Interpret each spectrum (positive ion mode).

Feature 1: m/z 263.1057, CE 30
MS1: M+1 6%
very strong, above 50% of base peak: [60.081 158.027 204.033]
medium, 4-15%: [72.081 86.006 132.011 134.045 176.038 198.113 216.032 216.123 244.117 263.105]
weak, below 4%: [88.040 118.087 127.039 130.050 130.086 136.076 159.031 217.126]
No annotation. Retention time: 2.3 min.

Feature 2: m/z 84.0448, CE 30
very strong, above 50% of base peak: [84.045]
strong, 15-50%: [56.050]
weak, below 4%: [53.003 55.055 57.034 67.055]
No confident match or formula. Retention time: 2.6 min.

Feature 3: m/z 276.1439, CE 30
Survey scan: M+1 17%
very strong, above 50% of base peak: [86.097 [C5H12N+ (C7H10O6 lost)] 102.092 [C5H12NO+ (C7H10O5 lost)] 218.048 230.139 [C11H20NO4+ (CH2O2 lost)] 258.133 [C12H20NO5+ (H2O lost)]]
strong, 15-50%: [127.039 [C6H7O3+ (C6H15NO3 lost)] 132.102 [C6H14NO2+ (C6H8O4 lost)] 144.102 [C7H14NO2+ (C5H8O4 lost)] 146.118 [C7H16NO2+ (C5H6O4 lost)] 212.128 [C11H18NO3+ (CH2O2 + H2O lost)] 276.144 [C12H22NO6+ precursor]]
medium, 4-15%: [85.029 [C4H5O2+ (C8H17NO4 lost)] 97.029 [C5H5O2+ (C7H17NO4 lost)] 98.097 [C6H12N+ (C6H10O6 lost)] 113.964 116.108 [C6H14NO+ (C6H8O5 lost)] 126.128 [C8H16N+ (C4H6O6 lost)] 128.108 [C7H14NO+ (C5H8O5 lost)] 131.974 143.058 154.990 161.068 172.978 190.989 210.113 [C11H16NO3+ (CH6O3 lost)] 211.932 230.103 [C10H16NO5+ (C2H6O lost)] 231.143 248.150 [C11H22NO5+ (CO lost)] 259.138]
weak, below 4%: [69.034 99.044 114.055 130.051 166.087]
The ion is C12H22NO6+. Likely class: Carboxylic acids and derivatives. Retention time: 2.3 min.

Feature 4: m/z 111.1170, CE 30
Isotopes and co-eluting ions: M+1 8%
very strong, above 50% of base peak: [69.071 [C5H9+ (C3H6 lost)]]
strong, 15-50%: [55.055 [C4H7+ (C4H8 lost)]]
medium, 4-15%: [56.966 68.050 70.066 70.074 82.053 82.066 83.050 83.061 83.086 [C6H11+ (C2H4 lost)] 84.045 84.081 87.005 88.005 88.024 94.029 97.010]
weak, below 4%: [53.003 55.019 56.050 57.071 67.055 69.034 79.018 95.024 95.061 98.008 111.117 [C8H15+ precursor]]
The ion is C8H15+. Retention time: 2.3 min.

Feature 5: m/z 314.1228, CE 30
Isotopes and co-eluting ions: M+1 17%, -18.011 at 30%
very strong, above 50% of base peak: [250.107 [C13H16NO4+ (CH2O2 + H2O lost)] 278.102 [C14H16NO5+ (2 H2O lost)]]
strong, 15-50%: [136.076 [C8H10NO+ (C6H10O6 lost)] 154.050 [C7H8NO3+ (C7H12O4 lost)] 165.054 [C9H9O3+ (C5H11NO4 lost)] 296.113 [C14H18NO6+ (H2O lost)]]
medium, 4-15%: [57.071 [C4H9+] 71.086 [C5H11+] 74.006 107.050 [C7H7O+] 114.055 [C5H8NO2+] 120.012 131.058 132.065 [C5H10NO3+ (C9H10O4 lost)] 148.006 148.076 [C9H10NO+ (C5H10O6 lost)] 182.081 [C9H12NO3+ (C5H8O4 lost)] 214.087 [C13H12NO2+ (CH8O5 lost)] 251.110 268.118 [C13H18NO5+ (CH2O2 lost)] 279.106]
weak, below 4%: [57.034 70.066 81.034 85.102 119.049 123.044 147.044 149.009 160.075 172.061 191.996 192.033 217.117 232.096 297.116]
C14H20NO7+; most likely C14H19NO7 as [M+H]+. No structure assigned. Likely class: Carboxylic acids and derivatives. Retention time: 2.2 min.
Chance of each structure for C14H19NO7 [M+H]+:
8% O=C(O)C(Cc1ccc(O)cc1)NCC1(O)OCC(O)C1O (in silico)
4% O=C(O)C(Cc1ccc(O)cc1)NCC(=O)C(O)C(O)CO (in silico)
88% none of these

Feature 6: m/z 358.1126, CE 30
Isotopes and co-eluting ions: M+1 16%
very strong, above 50% of base peak: [165.055 [C9H9O3+ (C6H11NO6 lost)] 294.097 [C14H16NO6+ (CH2O2 + H2O lost)] 322.092 [C15H16NO7+ (2 H2O lost)] 340.102 [C15H18NO8+ (H2O lost)]]
strong, 15-50%: [136.076 [C8H10NO+] 158.045 [C6H8NO4+] 160.076 [C10H10NO+ (C5H10O8 lost)] 312.107 [C14H18NO7+ (CH2O2 lost)]]
medium, 4-15%: [97.029 [C5H5O2+] 107.050 [C7H7O+] 119.050 [C8H7O+] 123.044 [C7H7O2+] 146.060 [C9H8NO+] 147.044 [C9H7O2+] 148.076 [C9H10NO+] 176.055 [C6H10NO5+ (C9H10O4 lost)] 178.087 [C10H12NO2+ (C5H8O7 lost)] 182.081 [C9H12NO3+ (C6H8O6 lost)] 216.051 [C8H10NO6+ (C7H10O3 lost)] 276.086 [C14H14NO5+ (CH6O4 lost)] 295.101 323.095 341.104]
weak, below 4%: [71.013 166.058 172.076 198.039 201.078 214.085 258.077 304.082 322.058]
C15H20NO9+; most likely C15H19NO9 as [M+H]+. No structure assigned. Likely class: Carboxylic acids and derivatives. Retention time: 2.4 min.
Chance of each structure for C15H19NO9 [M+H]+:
16% O=C(O)C(Cc1ccc(O)cc1)NC(=O)C1OC(O)C(O)C(O)C1O (in silico)
84% none of these

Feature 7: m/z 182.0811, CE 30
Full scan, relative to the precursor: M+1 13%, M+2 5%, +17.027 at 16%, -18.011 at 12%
very strong, above 50% of base peak: [113.964 131.974 136.076 [C8H10NO+ (CH2O2 lost)] 165.055 [C9H9O3+ (NH3 lost)]]
strong, 15-50%: [119.049 [C8H7O+ (CH5NO2 lost)] 123.044 [C7H7O2+ (C2H5NO lost)] 147.044 [C9H7O2+ (H2O + NH3 lost)] 159.969]
medium, 4-15%: [69.034 [C4H5O+ (C5H7NO2 lost)] 72.938 90.948 111.044 [C6H7O2+ (C3H5NO lost)] 137.080 141.959 154.990 182.080 [C9H12NO3+ precursor]]
weak, below 4%: [72.045 81.034 83.050 85.029 91.055 93.070 95.049 108.958 109.029 121.065 129.055 137.046 137.060 145.990 148.977 154.086 163.940 164.071 166.058 177.980]
The ion is C9H12NO3+. Likely class: Carboxylic acids and derivatives. May be an in-source fragment. Retention time: 2.5 min.

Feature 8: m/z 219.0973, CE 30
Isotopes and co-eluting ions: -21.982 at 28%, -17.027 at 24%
very strong, above 50% of base peak: [130.050 [C5H8NO3+ (C3H7NO2 lost)]]
strong, 15-50%: [84.045 [C4H6NO+ (C4H9NO4 lost)] 90.055 [C3H8NO2+ (C5H7NO3 lost)] 184.061 [C8H10NO4+ (H2O + NH3 lost)]]
medium, 4-15%: [147.077 [C5H11N2O3+ (C3H4O2 lost)] 190.952]
weak, below 4%: [74.061 102.055 129.066 131.053 156.065 173.093 200.129 213.969 219.097 [C8H15N2O5+ precursor]]
C8H15N2O5+; most likely C8H14N2O5 as [M+H]+. No structure assigned. Likely class: Carboxylic acids and derivatives. Retention time: 2.6 min.
Chance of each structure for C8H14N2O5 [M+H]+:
49% N-lactoylglutamine, CC(O)C(=O)NC(CCC(N)=O)C(=O)O
51% none of these

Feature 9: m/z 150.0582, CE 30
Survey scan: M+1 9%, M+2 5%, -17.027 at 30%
very strong, above 50% of base peak: [56.050 [C3H6N+ (C2H6O2S lost)] 104.053 [C4H10NS+ (CH2O2 lost)] 133.032 [C5H9O2S+ (NH3 lost)]]
strong, 15-50%: [61.011 [C2H5S+ (C3H7NO2 lost)] 102.055 [C4H8NO2+ (CH4S lost)]]
medium, 4-15%: [74.061 [C3H8NO+ (C2H4OS lost)] 87.027 [C4H7S+ (CH5NO2 lost)] 121.029 150.058 [C5H12NO2S+ precursor]]
weak, below 4%: [74.024 [C2H4NO2+ (C3H8S lost)] 84.045 [C4H6NO+ (CH6OS lost)] 105.057 134.036]
Putatively Methionine (C5H11NO2S, [M+H]+): CSCCC(N)C(=O)O. Compound class: Organic acids and derivatives / Carboxylic acids and derivatives. Retention time: 2.5 min.

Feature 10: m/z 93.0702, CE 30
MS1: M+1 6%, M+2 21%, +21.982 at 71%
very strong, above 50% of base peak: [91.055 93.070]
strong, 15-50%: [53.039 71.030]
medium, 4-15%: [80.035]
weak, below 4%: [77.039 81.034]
Unknown. Retention time: 2.2 min.

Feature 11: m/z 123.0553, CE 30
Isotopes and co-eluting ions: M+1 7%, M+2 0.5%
very strong, above 50% of base peak: [123.055 [C6H7N2O+ precursor]]
medium, 4-15%: [80.050 [C5H6N+ (HNCO lost)]]
weak, below 4%: [95.049 96.045 [C5H6NO+ (HCN lost)] 106.029 [C6H4NO+ (NH3 lost)]]
Best structure, with high confidence: Nicotinamide, NC(=O)c1cccnc1 (C6H6N2O, [M+H]+). Likely class: Pyridines and derivatives. Retention time: 2.3 min.
Chance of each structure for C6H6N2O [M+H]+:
91% Nicotinamide, NC(=O)c1cccnc1
9% none of these

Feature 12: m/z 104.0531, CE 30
very strong, above 50% of base peak: [58.066 [C3H8N+ (CH2S lost)]]
strong, 15-50%: [56.050 [C3H6N+ (CH4S lost)] 60.082 [C3H10N+ (CS lost)] 61.011 [C2H5S+ (C2H5N lost)] 87.045]
medium, 4-15%: [69.034 86.061]
weak, below 4%: [85.029]
The ion is C4H10NS+. May be an in-source fragment. Retention time: 2.4 min.

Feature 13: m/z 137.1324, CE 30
very strong, above 50% of base peak: [81.070 [C6H9+ (C4H8 lost)] 95.086 [C7H11+ (C3H6 lost)]]
strong, 15-50%: [91.055 93.070 [C7H9+ (C3H8 lost)] 94.040 110.035 110.060 119.035 137.132 [C10H17+ precursor]]
The ion is C10H17+. Retention time: 2.4 min.

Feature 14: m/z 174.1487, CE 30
very strong, above 50% of base peak: [174.149 [C9H20NO2+ precursor]]
strong, 15-50%: [115.076 [C6H11O2+ (C3H9N lost)]]
medium, 4-15%: [60.082 [C3H10N+ (C6H10O2 lost)] 69.071 [C5H9+ (C4H11NO2 lost)] 128.071 128.107 [C7H14NO+ (C2H6O lost)]]
weak, below 4%: [57.034 [C3H5O+ (C6H15NO lost)] 60.056 69.034 [C4H5O+ (C5H15NO lost)] 70.066 [C4H8N+ (C5H12O2 lost)] 72.082 [C4H10N+ (C5H10O2 lost)] 86.061 [C4H8NO+ (C5H12O lost)] 86.097 [C5H12N+ (C4H8O2 lost)] 88.022 97.065 [C6H9O+ (C3H11NO lost)] 100.076 [C5H10NO+ (C4H10O lost)] 112.076 [C6H10NO+ (C3H10O lost)] 114.055 116.071 [C5H10NO2+ (C4H10 lost)] 116.079 118.065 122.010 126.956 132.081 133.008 133.950 144.966 145.098 146.060 146.081 148.978 151.018 151.938 151.961 156.065 156.103]
The ion is C9H20NO2+. Retention time: 2.3 min.
Chance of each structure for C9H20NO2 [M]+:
38% [(2R)-2-hydroxy-4-oxohexyl]-trimethylazanium, CCC(=O)CC(O)C[N+](C)(C)C
7% Muscarine, CC1OC(C[N+](C)(C)C)CC1O
55% none of these

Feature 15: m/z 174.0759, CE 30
very strong, above 50% of base peak: [86.097 [C5H12N+ (C2O4 lost)]]
strong, 15-50%: [132.102]
medium, 4-15%: [60.082 [C3H10N+ (C4H2O4 lost)] 69.071 [C5H9+ (C2H3NO4 lost)] 72.081 [C4H10N+ (C3H2O4 lost)] 87.100 115.075 [C6H11O2+ (CHNO2 lost)] 128.071 [C6H10NO2+ (CH2O2 lost)] 128.107 132.081 144.966 146.081 [C6H12NO3+ (CO lost)] 151.937 174.076 [C7H12NO4+ precursor]]
weak, below 4%: [57.034 70.066 84.045 102.055 109.101 112.076 114.055 116.071 118.065 118.086 129.102 130.050 133.106 145.097 146.060 151.960 156.066]
The ion is C7H12NO4+. Retention time: 2.5 min.

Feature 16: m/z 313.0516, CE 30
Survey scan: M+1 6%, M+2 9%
very strong, above 50% of base peak: [192.033 [C6H10NO4S+ (C3H7NO2S lost)]]
strong, 15-50%: [74.006 [C2H4NS+] 120.012 [C3H6NO2S+ (C6H11NO4S lost)] 148.006 [C4H6NO3S+ (C5H11NO3S lost)] 194.048 [C6H12NO4S+ (C3H5NO2S lost)] 250.107 278.102]
medium, 4-15%: [57.071 [C4H9+] 71.086 [C5H11+] 85.102 [C6H13+] 88.040 [C3H6NO2+] 95.086 [C7H11+] 114.055 [C5H8NO2+ (C4H9NO4S2 lost)] 122.027 [C3H8NO2S+ (C6H9NO4S lost)] 136.076 [C8H10NO+ (CH7NO5S2 lost)] 151.983 [C3H6NO2S2+ (C6H11NO4 lost)] 153.999 [C3H8NO2S2+ (C6H9NO4 lost)] 165.055 [C9H9O3+ (H8N2O3S2 lost)] 177.999 [C5H8NO2S2+ (C4H9NO4 lost)] 191.997 [C5H6NO5S+ (C4H11NOS lost)] 193.036 241.031 [C6H13N2O4S2+ (C3H4O2 lost)] 268.119 296.112]
weak, below 4%: [154.050 160.060]
C9H17N2O6S2+; most likely C9H16N2O6S2 as [M+H]+. No structure assigned. Likely class: Carboxylic acids and derivatives. Retention time: 2.5 min.
Chance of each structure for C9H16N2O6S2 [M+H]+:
17% CC(O)C(=O)NC(CSSCC(N)C(=O)O)C(=O)O (in silico)
83% none of these

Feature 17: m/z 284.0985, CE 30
very strong, above 50% of base peak: [152.057 [C5H6N5O+ (C5H8O4 lost)]]
C10H14N5O5+; most likely C10H13N5O5 as [M+H]+. No structure assigned. Retention time: 2.5 min.
Chance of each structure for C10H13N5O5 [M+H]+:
13% Guanosine, Nc1nc2c(ncn2C2OC(CO)C(O)C2O)c(=O)[nH]1
5% Nc1c2ncn(C3OC(CO)C(O)C3O)c2nc[n+]1[O-]
82% none of these

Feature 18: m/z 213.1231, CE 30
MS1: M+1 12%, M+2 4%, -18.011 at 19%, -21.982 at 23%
very strong, above 50% of base peak: [70.066 [C4H8N+ (C6H9NO3 lost)]]
strong, 15-50%: [116.071 [C5H10NO2+ (C5H7NO lost)] 190.952 213.123 [C10H17N2O3+ precursor]]
medium, 4-15%: [141.000 149.940 154.062 158.027 172.941]
weak, below 4%: [57.071 71.069 88.076 141.078 185.071 195.077 195.959]
C10H17N2O3+; most likely C10H16N2O3 as [M+H]+. No structure assigned. Likely class: Carboxylic acids and derivatives. Retention time: 2.3 min.
Chance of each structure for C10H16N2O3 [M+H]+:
24% Pro-Pro, O=C(O)C1CCCN1C(=O)C1CCCN1
6% 1-(2-aminopent-4-enoyl)pyrrolidine-2-carboxylic acid, C=CCC(N)C(=O)N1CCCC1C(=O)O
70% none of these

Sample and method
Organism or sample type: Mus musculus
Mass spectrometer: Thermo Q Exactive Orbitrap
Time: day 21 after surgery
Material: kidney
Method: positive mode
Treatment: unilateral ischemia-reperfusion (UIR)
Strain: C57BL/6
Sample: fg-4592(10 mg/kg): 10
Dataset: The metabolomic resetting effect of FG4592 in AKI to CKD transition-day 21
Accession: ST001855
